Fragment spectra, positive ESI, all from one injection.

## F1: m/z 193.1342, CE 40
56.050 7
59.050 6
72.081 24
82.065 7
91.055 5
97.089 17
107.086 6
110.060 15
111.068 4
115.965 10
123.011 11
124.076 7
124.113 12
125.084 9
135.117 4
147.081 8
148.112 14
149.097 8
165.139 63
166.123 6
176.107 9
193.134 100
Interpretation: Composition C11H17N2O+; not identified further. Eluted at 23.2 min.
Peak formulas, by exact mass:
56.050 C3H6N+
59.050 C3H7O+
72.081 C4H10N+
82.065 C5H8N+
91.055 C7H7+
107.086 C8H11+ (loss of C3H6N2O)
110.060 C6H8NO+ (loss of C5H9N)
124.076 C7H10NO+ (loss of C4H7N)
124.113 C8H14N+ (loss of C3H3NO)
135.117 C10H15+ (loss of CH2N2O)
147.081 C10H11O+ (loss of CH6N2)
148.112 C10H14N+ (loss of CH3NO)
149.097 C10H13O+ (loss of CH4N2)
165.139 C10H17N2+ (loss of CO)
166.123 C10H16NO+ (loss of HCN)
176.107 C11H14NO+ (loss of NH3)
193.134 C11H17N2O+ precursor

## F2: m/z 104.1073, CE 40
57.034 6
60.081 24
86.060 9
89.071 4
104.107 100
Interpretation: Composition C5H14NO+; not identified further. Likely class: Organonitrogen compounds. Eluted at 23.2 min.
Peak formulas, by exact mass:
57.034 C3H5O+ (loss of C2H9N)
60.081 C3H10N+ (loss of C2H4O)
104.107 C5H14NO+ precursor

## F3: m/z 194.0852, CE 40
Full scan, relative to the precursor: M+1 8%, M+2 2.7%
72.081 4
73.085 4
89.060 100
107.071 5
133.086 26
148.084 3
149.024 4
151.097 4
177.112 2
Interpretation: Composition C7H16NO3S+; not identified further. Eluted at 23.2 min.
Peak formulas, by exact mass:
72.081 C4H10N+
89.060 C4H9O2+
107.071 C4H11O3+ (loss of C3H5NS)
133.086 C6H13O3+ (loss of CH3NS)

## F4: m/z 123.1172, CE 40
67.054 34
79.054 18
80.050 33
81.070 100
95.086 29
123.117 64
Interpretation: Composition C9H15+; not identified further. Eluted at 23.2 min.
Peak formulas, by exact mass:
67.054 C5H7+ (loss of C4H8)
79.054 C6H7+ (loss of C3H8)
81.070 C6H9+ (loss of C3H6)
95.086 C7H11+ (loss of C2H4)
123.117 C9H15+ precursor

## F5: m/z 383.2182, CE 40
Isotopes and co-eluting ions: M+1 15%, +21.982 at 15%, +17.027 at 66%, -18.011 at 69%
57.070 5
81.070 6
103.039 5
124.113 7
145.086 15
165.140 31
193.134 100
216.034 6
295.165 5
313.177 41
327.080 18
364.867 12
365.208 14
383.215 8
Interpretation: C19H31N2O6+ fits the precursor and fragments; [M+H]+ of C19H30N2O6. Structure not assigned. Eluted at 23.2 min.
Peak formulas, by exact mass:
57.070 C4H9+
81.070 C6H9+
103.039 C4H7O3+
124.113 C8H14N+
145.086 C7H13O3+
165.140 C10H17N2+
193.134 C11H17N2O+
295.165 C15H23N2O4+ (loss of C4H8O2)
313.177 C15H25N2O5+ (loss of C4H6O)
365.208 C19H29N2O5+ (loss of H2O)
383.215 C19H31N2O6+ precursor

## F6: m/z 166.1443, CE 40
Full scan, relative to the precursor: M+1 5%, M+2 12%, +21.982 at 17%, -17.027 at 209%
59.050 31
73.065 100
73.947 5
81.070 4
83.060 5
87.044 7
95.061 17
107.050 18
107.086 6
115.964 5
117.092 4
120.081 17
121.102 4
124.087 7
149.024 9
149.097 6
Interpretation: Ion C7H20NO3+, likely [M+NH4]+ of C7H16O3; structure open. Likely class: Organooxygen compounds. Eluted at 23.2 min.
Chance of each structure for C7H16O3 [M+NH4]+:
13% 1-(1-methoxypropan-2-yloxy)propan-2-ol, COCC(C)OCC(C)O
4% 1-(2-methoxypropoxy)propan-2-ol, COC(C)COCC(C)O
4% 2-(1-methoxypropan-2-yloxy)propan-1-ol, COCC(C)OC(C)CO
3% 1-ethoxy-2-(2-methoxyethoxy)ethane, CCOCCOCCOC
76% none of these
Peak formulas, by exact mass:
59.050 C3H7O+
73.065 C4H9O+ (loss of C3H11NO2)
81.070 C6H9+ (loss of CH11NO3)
87.044 C4H7O2+ (loss of C3H13NO)

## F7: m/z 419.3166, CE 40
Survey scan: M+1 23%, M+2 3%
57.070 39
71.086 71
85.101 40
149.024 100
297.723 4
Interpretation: Composition C26H43O4+; not identified further. Likely class: Benzene and substituted derivatives. Eluted at 23.2 min.
Peak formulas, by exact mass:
57.070 C4H9+
71.086 C5H11+
85.101 C6H13+
149.024 C8H5O3+

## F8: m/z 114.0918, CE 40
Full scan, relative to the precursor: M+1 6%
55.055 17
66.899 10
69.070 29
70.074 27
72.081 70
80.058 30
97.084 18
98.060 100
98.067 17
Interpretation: Ion C6H12NO+, likely [M+H]+ of C6H11NO; structure open. Eluted at 23.2 min.
Chance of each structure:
29% Caprolactam, OC1=NCCCCC1 as [M+H]+
7% beta-Homovaline, CC(C)C(N)CC(=O)O as [M+H-H2O]+
64% none of these
Peak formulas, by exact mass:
55.055 C4H7+ (loss of C2H5NO)
69.070 C5H9+ (loss of CH3NO)
72.081 C4H10N+ (loss of C2H2O)
98.060 C5H8NO+ (loss of CH4)

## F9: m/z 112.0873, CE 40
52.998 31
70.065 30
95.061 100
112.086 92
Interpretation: Composition C5H10N3+; not identified further. May be an in-source fragment. Eluted at 23.2 min.
Peak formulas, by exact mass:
70.065 C4H8N+ (loss of CH2N2)
95.061 C5H7N2+ (loss of NH3)
112.086 C5H10N3+ precursor

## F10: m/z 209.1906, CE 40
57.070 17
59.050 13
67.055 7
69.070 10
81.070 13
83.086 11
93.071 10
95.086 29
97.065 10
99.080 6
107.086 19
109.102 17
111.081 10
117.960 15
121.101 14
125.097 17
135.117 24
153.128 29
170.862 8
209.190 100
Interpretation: Composition C14H25O+; not identified further. Eluted at 23.2 min.
Peak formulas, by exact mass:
57.070 C4H9+
59.050 C3H7O+
67.055 C5H7+
69.070 C5H9+
81.070 C6H9+
83.086 C6H11+
93.071 C7H9+
95.086 C7H11+
97.065 C6H9O+
99.080 C6H11O+
107.086 C8H11+
109.102 C8H13+
111.081 C7H11O+ (loss of C7H14)
121.101 C9H13+ (loss of C5H12O)
125.097 C8H13O+ (loss of C6H12)
135.117 C10H15+ (loss of C4H10O)
153.128 C10H17O+ (loss of C4H8)
209.190 C14H25O+ precursor

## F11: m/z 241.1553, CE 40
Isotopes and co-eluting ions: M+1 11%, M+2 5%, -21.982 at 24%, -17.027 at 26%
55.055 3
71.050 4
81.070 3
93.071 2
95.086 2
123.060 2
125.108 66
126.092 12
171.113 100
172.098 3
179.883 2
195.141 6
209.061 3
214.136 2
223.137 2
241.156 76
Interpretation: Composition C12H21N2O3+; not identified further. Likely class: Carboxylic acids and derivatives. Eluted at 23.2 min.
Peak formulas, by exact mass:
125.108 C7H13N2+
126.092 C7H12NO+
171.113 C8H15N2O2+ (loss of C4H6O)
241.156 C12H21N2O3+ precursor

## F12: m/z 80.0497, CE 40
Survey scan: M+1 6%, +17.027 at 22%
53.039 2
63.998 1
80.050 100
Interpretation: Composition C5H6N+; not identified further. Eluted at 23.2 min.
Peak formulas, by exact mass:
53.039 C4H5+ (loss of HCN)
80.050 C5H6N+ precursor

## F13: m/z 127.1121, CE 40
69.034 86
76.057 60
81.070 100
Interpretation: Composition C8H15O+; not identified further. Eluted at 23.2 min.
Peak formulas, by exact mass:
69.034 C4H5O+ (loss of C4H10)
81.070 C6H9+ (loss of C2H6O)

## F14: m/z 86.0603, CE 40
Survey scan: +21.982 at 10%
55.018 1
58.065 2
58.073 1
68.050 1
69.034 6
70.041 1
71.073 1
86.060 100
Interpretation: Composition C4H8NO+; not identified further. May be an in-source fragment. Eluted at 23.2 min.
Peak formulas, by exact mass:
55.018 C3H3O+ (loss of CH5N)
58.065 C3H8N+ (loss of CO)
68.050 C4H6N+ (loss of H2O)
69.034 C4H5O+ (loss of NH3)
86.060 C4H8NO+ precursor

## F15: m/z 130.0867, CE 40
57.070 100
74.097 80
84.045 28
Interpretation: Ion C6H12NO2+, likely [M+H]+ of C6H11NO2; structure open. Eluted at 23.2 min.
Chance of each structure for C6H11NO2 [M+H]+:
38% Pipecolic acid, O=C(O)C1CCCCN1
4% N-(2-methylpropyl)-2-oxoacetamide, CC(C)CNC(=O)C=O
58% none of these
Peak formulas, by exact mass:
57.070 C4H9+ (loss of C2H3NO2)
74.097 C4H12N+ (loss of C2O2)
84.045 C4H6NO+ (loss of C2H6O)

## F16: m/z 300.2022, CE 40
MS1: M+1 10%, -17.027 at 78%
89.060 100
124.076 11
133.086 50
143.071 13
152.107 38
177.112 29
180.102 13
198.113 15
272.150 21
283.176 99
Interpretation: Composition C12H30NO7+; not identified further. Eluted at 23.2 min.
Peak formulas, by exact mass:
89.060 C4H9O2+
133.086 C6H13O3+
143.071 C7H11O3+
152.107 C9H14NO+
198.113 C10H16NO3+
283.176 C12H27O7+ (loss of NH3)

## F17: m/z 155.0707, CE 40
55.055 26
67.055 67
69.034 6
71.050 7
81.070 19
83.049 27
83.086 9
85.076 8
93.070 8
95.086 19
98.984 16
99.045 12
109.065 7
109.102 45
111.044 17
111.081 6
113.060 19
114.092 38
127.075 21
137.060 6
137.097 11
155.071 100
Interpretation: Composition C8H11O3+; not identified further. Eluted at 23.2 min.
Peak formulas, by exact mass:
55.055 C4H7+
67.055 C5H7+ (loss of C3H4O3)
69.034 C4H5O+ (loss of C4H6O2)
71.050 C4H7O+ (loss of C4H4O2)
81.070 C6H9+ (loss of C2H2O3)
83.049 C5H7O+ (loss of C3H4O2)
83.086 C6H11+ (loss of C2O3)
93.070 C7H9+ (loss of CH2O3)
99.045 C5H7O2+ (loss of C3H4O)
109.065 C7H9O+ (loss of CH2O2)
111.044 C6H7O2+ (loss of C2H4O)
111.081 C7H11O+ (loss of CO2)
113.060 C6H9O2+ (loss of C2H2O)
127.075 C7H11O2+ (loss of CO)
137.060 C8H9O2+ (loss of H2O)
155.071 C8H11O3+ precursor

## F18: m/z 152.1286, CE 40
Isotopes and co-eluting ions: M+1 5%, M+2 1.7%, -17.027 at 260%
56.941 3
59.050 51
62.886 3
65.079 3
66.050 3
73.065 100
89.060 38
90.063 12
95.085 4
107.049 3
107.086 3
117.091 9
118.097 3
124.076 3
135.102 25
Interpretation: Ion C6H18NO3+, likely [M+NH4]+ of C6H14O3; structure open. Likely class: Organooxygen compounds. Eluted at 23.2 min.
Chance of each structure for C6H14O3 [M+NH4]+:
59% 2-(2-Ethoxyethoxy)ethanol, CCOCCOCCO
41% none of these
Peak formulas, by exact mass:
59.050 C3H7O+ (loss of C3H11NO2)
73.065 C4H9O+ (loss of C2H9NO2)
89.060 C4H9O2+ (loss of C2H9NO)
117.091 C6H13O2+ (loss of H2O + NH3)
135.102 C6H15O3+ (loss of NH3)

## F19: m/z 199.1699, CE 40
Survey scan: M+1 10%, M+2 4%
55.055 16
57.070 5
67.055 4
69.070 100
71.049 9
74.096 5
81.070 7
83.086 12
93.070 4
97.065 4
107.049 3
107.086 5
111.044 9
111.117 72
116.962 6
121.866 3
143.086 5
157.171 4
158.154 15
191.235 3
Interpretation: Composition C12H23O2+; not identified further. Eluted at 23.2 min.
Peak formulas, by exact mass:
55.055 C4H7+
57.070 C4H9+
67.055 C5H7+
69.070 C5H9+
71.049 C4H7O+
81.070 C6H9+
83.086 C6H11+
97.065 C6H9O+
107.086 C8H11+ (loss of C4H12O2)
111.117 C8H15+ (loss of C4H8O2)

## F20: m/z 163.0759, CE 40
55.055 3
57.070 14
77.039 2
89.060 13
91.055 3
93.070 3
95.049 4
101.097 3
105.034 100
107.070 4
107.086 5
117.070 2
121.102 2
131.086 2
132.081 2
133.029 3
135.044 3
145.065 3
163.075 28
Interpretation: Composition C10H11O2+; not identified further. Eluted at 23.3 min.
Chance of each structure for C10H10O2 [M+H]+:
48% Benzoylacetone, CC(=O)CC(=O)c1ccccc1
10% Allyl benzoate, C=CCOC(=O)c1ccccc1
42% none of these
Peak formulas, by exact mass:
105.034 C7H5O+ (loss of C3H6O)
107.086 C8H11+ (loss of C2O2)
163.075 C10H11O2+ precursor

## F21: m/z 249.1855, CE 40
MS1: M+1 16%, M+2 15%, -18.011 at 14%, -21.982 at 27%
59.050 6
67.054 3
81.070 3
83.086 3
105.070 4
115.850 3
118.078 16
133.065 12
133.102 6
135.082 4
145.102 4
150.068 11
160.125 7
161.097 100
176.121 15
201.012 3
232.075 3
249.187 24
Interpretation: Composition C16H25O2+; not identified further. Eluted at 23.3 min.
Peak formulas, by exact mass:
59.050 C3H7O+
118.078 C9H10+•
133.065 C9H9O+
133.102 C10H13+
150.068 C9H10O2+•
161.097 C11H13O+ (loss of C5H12O)
249.187 C16H25O2+ precursor

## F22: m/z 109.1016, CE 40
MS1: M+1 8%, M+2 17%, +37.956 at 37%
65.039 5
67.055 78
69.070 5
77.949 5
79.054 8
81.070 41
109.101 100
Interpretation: Composition C8H13+; not identified further. Eluted at 23.3 min.
Peak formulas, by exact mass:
65.039 C5H5+ (loss of C3H8)
67.055 C5H7+ (loss of C3H6)
69.070 C5H9+ (loss of C3H4)
79.054 C6H7+ (loss of C2H6)
81.070 C6H9+ (loss of C2H4)
109.101 C8H13+ precursor

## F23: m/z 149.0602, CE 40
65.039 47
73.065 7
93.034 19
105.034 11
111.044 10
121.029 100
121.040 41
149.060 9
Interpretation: Composition C9H9O2+; not identified further. Eluted at 23.3 min.
Chance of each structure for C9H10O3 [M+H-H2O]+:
23% Ethyl salicylate, CCOC(=O)c1ccccc1O
3% 2-Ethoxybenzoic acid, CCOc1ccccc1C(=O)O
74% none of these
Peak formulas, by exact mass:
65.039 C5H5+ (loss of C4H4O2)
93.034 C6H5O+ (loss of C3H4O)
105.034 C7H5O+ (loss of C2H4O)
111.044 C6H7O2+ (loss of C3H2)
121.029 C7H5O2+ (loss of C2H4)
149.060 C9H9O2+ precursor

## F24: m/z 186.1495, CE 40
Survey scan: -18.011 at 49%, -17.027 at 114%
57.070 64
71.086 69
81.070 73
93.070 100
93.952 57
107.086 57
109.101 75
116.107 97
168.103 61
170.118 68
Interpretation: Composition C10H20NO2+; not identified further. Eluted at 23.3 min.
Peak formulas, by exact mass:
57.070 C4H9+
71.086 C5H11+
81.070 C6H9+
93.070 C7H9+ (loss of C3H11NO2)
107.086 C8H11+ (loss of C2H9NO2)
109.101 C8H13+ (loss of C2H7NO2)
170.118 C9H16NO2+ (loss of CH4)

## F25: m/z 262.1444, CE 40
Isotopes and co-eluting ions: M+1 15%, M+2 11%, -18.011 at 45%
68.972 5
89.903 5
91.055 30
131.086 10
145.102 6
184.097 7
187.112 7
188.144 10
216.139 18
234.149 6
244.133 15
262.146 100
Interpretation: No confident match or formula. Eluted at 23.3 min.

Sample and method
MS platform: Thermo Q Exactive HF-X Orbitrap
Preparation in this study: Serum extracted with 10 volumes ice-cold 80% methanol with 13C6-hippuric acid internal standard; HILIC (SeQuant ZIC-pHILIC) LC-MS on Q Exactive HF-X, full MS with polarity switching; pooled QC with data-dependent MS/MS.
Method: positive ion data-dependent MS/MS
Run type: pooled QC
This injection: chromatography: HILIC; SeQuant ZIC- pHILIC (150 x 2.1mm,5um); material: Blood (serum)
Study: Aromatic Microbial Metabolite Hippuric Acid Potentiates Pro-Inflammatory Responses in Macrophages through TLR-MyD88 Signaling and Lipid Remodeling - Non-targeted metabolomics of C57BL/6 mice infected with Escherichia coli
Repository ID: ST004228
